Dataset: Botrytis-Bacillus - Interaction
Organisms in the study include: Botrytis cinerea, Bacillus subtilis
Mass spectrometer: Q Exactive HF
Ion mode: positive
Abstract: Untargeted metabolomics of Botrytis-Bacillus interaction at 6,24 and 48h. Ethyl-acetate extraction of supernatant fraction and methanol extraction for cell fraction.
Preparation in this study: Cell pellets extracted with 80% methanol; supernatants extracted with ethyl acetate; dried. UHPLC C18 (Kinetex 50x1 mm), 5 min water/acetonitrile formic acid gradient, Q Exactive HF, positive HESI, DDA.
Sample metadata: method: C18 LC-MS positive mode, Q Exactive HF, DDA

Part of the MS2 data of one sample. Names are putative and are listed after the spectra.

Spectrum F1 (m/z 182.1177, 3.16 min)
69.071/0.299 [C5H9+]
86.061/0.077 [C4H8NO+ (loss of C6H8O)]
98.061/0.047 [C5H8NO+ (loss of C5H8O)]
114.055/1.000 [C5H8NO2+ (loss of C5H8)]
126.055/0.039
139.982/0.032
182.118/0.157 [C10H16NO2+ (precursor)]
Spectrum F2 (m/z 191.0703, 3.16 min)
57.034/0.180
79.055/0.077 [C6H7+]
91.055/0.189 [C7H7+]
107.049/0.872 [C7H7O+ (loss of C4H4O2)]
115.055/0.072
116.966/0.070
117.070/1.000 [C9H9+ (loss of C2H2O3)]
119.086/0.060 [C9H11+ (loss of C2O3)]
139.982/0.109
145.065/0.528 [C10H9O+ (loss of CH2O2)]
163.075/0.133 [C10H11O2+ (loss of CO)]
167.978/0.134
173.060/0.143 [C11H9O2+ (loss of H2O)]
191.070/0.169 [C11H11O3+ (precursor)]
Spectrum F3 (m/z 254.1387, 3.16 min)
69.071/0.291 [C5H9+]
97.065/0.117 [C6H9O+]
98.061/0.283 [C5H8NO+]
110.060/0.047 [C6H8NO+]
124.076/0.033
140.071/0.697 [C7H10NO2+]
152.071/0.405 [C8H10NO2+]
157.077/0.033
166.123/0.119 [C10H16NO+ (loss of C3H4O3)]
180.138/0.032
208.133/1.000 [C12H18NO2+ (loss of CH2O2)]
254.141/0.099 [C13H20NO4+ (precursor)]

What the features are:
F1 (182.1177): Composition C10H16NO2+; not identified further. Confidence 1.00.
F2 (191.0703): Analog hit: Caffeic acid | O=C(O)C=Cc1ccc(O)c(O)c1 | [M+H-H2O]+ | delta +28.0313 | +C2H4. 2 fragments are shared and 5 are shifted. Ion formula C11H11O3+. The formula is firmer than the structure.
F3 (254.1387): Likely formula C13H19NO4 ([M+H]+, ion C13H20NO4+). Likely class: Carboxylic acids and derivatives.
